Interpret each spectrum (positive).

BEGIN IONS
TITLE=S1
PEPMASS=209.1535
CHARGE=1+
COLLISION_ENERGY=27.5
209.1531 18 precursor
127.0752 18 C7H11O2+ (C6H10 lost)
123.0802 100 C8H11O+ (C5H10O lost)
121.1010 22 C9H13+ (C4H8O2 lost)
121.0646 23 C8H9O+ (C5H12O lost)
109.1010 40 C8H13+ (C5H8O2 lost)
109.0647 25 C7H9O+ (C6H12O lost)
107.0854 55 C8H11+ (C5H10O2 lost)
105.0697 22 C8H9+ (C5H12O2 lost)
95.0853 36 C7H11+ (C6H10O2 lost)
93.0697 41 C7H9+ (C6H12O2 lost)
91.0541 31 C7H7+ (C6H14O2 lost)
83.0490 30 C5H7O+ (C8H14O lost)
81.0697 41 C6H9+ (C7H12O2 lost)
79.0541 26 C6H7+ (C7H14O2 lost)
69.0700 16 C5H9+ (C8H12O2 lost)
67.0543 26 C5H7+ (C8H14O2 lost)
55.0545 35 C4H7+ (C9H14O2 lost)
END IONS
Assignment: The ion is C13H21O2+.

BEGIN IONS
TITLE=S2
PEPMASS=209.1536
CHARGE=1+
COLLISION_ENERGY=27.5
137.0959 53 C9H13O+ (C4H8O lost)
135.1168 26 C10H15+ (C3H6O2 lost)
133.1010 63 C10H13+ (C3H8O2 lost)
121.1012 29 C9H13+ (C4H8O2 lost)
121.0646 23 C8H9O+ (C5H12O lost)
119.0853 100 C9H11+ (C4H10O2 lost)
107.0853 61 C8H11+ (C5H10O2 lost)
106.0411 25 C7H6O+•
105.0697 59 C8H9+ (C5H12O2 lost)
95.0854 72 C7H11+ (C6H10O2 lost)
95.0488 24 C6H7O+ (C7H14O lost)
93.0696 73 C7H9+ (C6H12O2 lost)
91.0541 48 C7H7+ (C6H14O2 lost)
81.0698 46 C6H9+ (C7H12O2 lost)
79.0541 33 C6H7+ (C7H14O2 lost)
67.0542 21 C5H7+ (C8H14O2 lost)
56.9651 38
55.0544 19 C4H7+ (C9H14O2 lost)
END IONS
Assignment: Likely formula C13H20O2 ([M+H]+, ion C13H21O2+).

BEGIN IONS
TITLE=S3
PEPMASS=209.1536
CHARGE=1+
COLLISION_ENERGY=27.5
151.1116 54 C10H15O+ (C3H6O lost)
149.0960 100 C10H13O+ (C3H8O lost)
133.1010 47 C10H13+ (C3H8O2 lost)
131.0853 30 C10H11+ (C3H10O2 lost)
123.0803 30 C8H11O+ (C5H10O lost)
121.1010 71 C9H13+ (C4H8O2 lost)
121.0646 34 C8H9O+ (C5H12O lost)
109.1011 32 C8H13+ (C5H8O2 lost)
107.0854 90 C8H11+ (C5H10O2 lost)
105.0699 41 C8H9+ (C5H12O2 lost)
95.0853 45 C7H11+ (C6H10O2 lost)
93.0697 75 C7H9+ (C6H12O2 lost)
91.0540 29 C7H7+ (C6H14O2 lost)
83.0490 27 C5H7O+ (C8H14O lost)
81.0698 50 C6H9+ (C7H12O2 lost)
79.0541 32 C6H7+ (C7H14O2 lost)
69.0699 31 C5H9+ (C8H12O2 lost)
67.0543 34 C5H7+ (C8H14O2 lost)
END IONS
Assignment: The ion is C13H21O2+.

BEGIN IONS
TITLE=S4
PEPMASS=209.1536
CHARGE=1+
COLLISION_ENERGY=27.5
209.1535 44 precursor
191.1430 25 C13H19O+ (H2O lost)
151.1114 66 C10H15O+ (C3H6O lost)
149.0959 100 C10H13O+ (C3H8O lost)
135.0794 16 C9H11O+ (C4H10O lost)
125.0958 89 C8H13O+ (C5H8O lost)
121.1010 34 C9H13+ (C4H8O2 lost)
109.1009 16 C8H13+ (C5H8O2 lost)
107.0853 54 C8H11+ (C5H10O2 lost)
99.0801 15 C6H11O+ (C7H10O lost)
97.1010 18 C7H13+ (C6H8O2 lost)
95.0854 24 C7H11+ (C6H10O2 lost)
93.0697 27 C7H9+ (C6H12O2 lost)
83.0490 22 C5H7O+ (C8H14O lost)
81.0696 24 C6H9+ (C7H12O2 lost)
69.0698 21 C5H9+ (C8H12O2 lost)
69.0334 38 C4H5O+ (C9H16O lost)
55.0544 42 C4H7+ (C9H14O2 lost)
END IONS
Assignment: The ion is C13H21O2+.

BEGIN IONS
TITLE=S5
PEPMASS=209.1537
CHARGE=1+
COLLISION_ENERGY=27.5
209.1535 39 precursor
191.1426 19 C13H19O+ (H2O lost)
173.1320 20 C13H17+ (2 H2O lost)
149.0228 19
133.1009 34 C10H13+ (C3H8O2 lost)
131.0853 20 C10H11+ (C3H10O2 lost)
121.1009 27 C9H13+ (C4H8O2 lost)
119.0854 20 C9H11+ (C4H10O2 lost)
109.0646 40 C7H9O+ (C6H12O lost)
107.0854 41 C8H11+ (C5H10O2 lost)
105.0697 35 C8H9+ (C5H12O2 lost)
95.0855 18 C7H11+ (C6H10O2 lost)
93.0697 37 C7H9+ (C6H12O2 lost)
91.0541 21 C7H7+ (C6H14O2 lost)
81.0697 41 C6H9+ (C7H12O2 lost)
79.0540 29 C6H7+ (C7H14O2 lost)
69.0335 100 C4H5O+ (C9H16O lost)
55.0545 16 C4H7+ (C9H14O2 lost)
END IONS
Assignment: The ion is C13H21O2+.

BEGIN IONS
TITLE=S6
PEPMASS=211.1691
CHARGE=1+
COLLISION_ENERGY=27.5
175.1478 36 C13H19+ (2 H2O lost)
137.0589 19
135.1166 52 C10H15+ (C3H8O2 lost)
133.1009 35 C10H13+ (C3H10O2 lost)
123.1167 23 C9H15+ (C4H8O2 lost)
123.0803 20 C8H11O+ (C5H12O lost)
121.1009 22 C9H13+ (C4H10O2 lost)
119.0853 55
109.1010 100 C8H13+ (C5H10O2 lost)
107.0853 57 C8H11+ (C5H12O2 lost)
105.0697 33 C8H9+ (C5H14O2 lost)
95.0853 65 C7H11+ (C6H12O2 lost)
93.0697 41 C7H9+ (C6H14O2 lost)
91.0540 20 C7H7+ (C6H16O2 lost)
81.0697 56 C6H9+ (C7H14O2 lost)
69.0698 35 C5H9+ (C8H14O2 lost)
67.0543 36 C5H7+ (C8H16O2 lost)
55.0545 35 C4H7+ (C9H16O2 lost)
END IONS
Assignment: The ion is C13H23O2+.

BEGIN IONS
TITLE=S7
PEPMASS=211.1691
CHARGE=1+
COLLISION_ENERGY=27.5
175.1479 28 C13H19+ (2 H2O lost)
135.1165 42 C10H15+ (C3H8O2 lost)
133.1010 27 C10H13+ (C3H10O2 lost)
123.1165 38 C9H15+ (C4H8O2 lost)
119.0853 54
109.1011 64 C8H13+ (C5H10O2 lost)
107.0853 62 C8H11+ (C5H12O2 lost)
105.0698 23 C8H9+ (C5H14O2 lost)
95.0853 100 C7H11+ (C6H12O2 lost)
93.0697 46 C7H9+ (C6H14O2 lost)
91.0539 20 C7H7+ (C6H16O2 lost)
83.0490 20 C5H7O+ (C8H16O lost)
81.0697 82 C6H9+ (C7H14O2 lost)
79.0539 22 C6H7+ (C7H16O2 lost)
71.0491 19 C4H7O+ (C9H16O lost)
69.0698 48 C5H9+ (C8H14O2 lost)
67.0542 66 C5H7+ (C8H16O2 lost)
55.0545 36 C4H7+ (C9H16O2 lost)
END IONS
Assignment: The ion is C13H23O2+.

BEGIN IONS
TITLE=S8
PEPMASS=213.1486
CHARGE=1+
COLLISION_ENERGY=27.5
213.1457 14 precursor
149.1321 19 C11H17+ (CH2O2 + H2O lost)
135.1167 15 C10H15+ (C2H6O3 lost)
121.1009 12 C9H13+ (C3H8O3 lost)
107.0855 27 C8H11+ (C4H10O3 lost)
97.0646 14 C6H9O+ (C6H12O2 lost)
95.0852 27 C7H11+ (C5H10O3 lost)
93.0696 49 C7H9+ (C5H12O3 lost)
91.0542 22 C7H7+ (C5H14O3 lost)
88.0753 25
83.0854 24 C6H11+ (C6H10O3 lost)
83.0490 11 C5H7O+ (C7H14O2 lost)
81.0697 100 C6H9+ (C6H12O3 lost)
79.0540 44 C6H7+ (C6H14O3 lost)
69.0699 31 C5H9+ (C7H12O3 lost)
67.0543 71 C5H7+ (C7H14O3 lost)
56.9650 16
55.0545 31 C4H7+ (C8H14O3 lost)
END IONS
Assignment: The ion is C12H21O3+.

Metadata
Study organism: Manihot esculenta
MS platform: Q Exactive
Study: Reference metabolome of Manihot esculenta, several tissues, redundant spectra removed
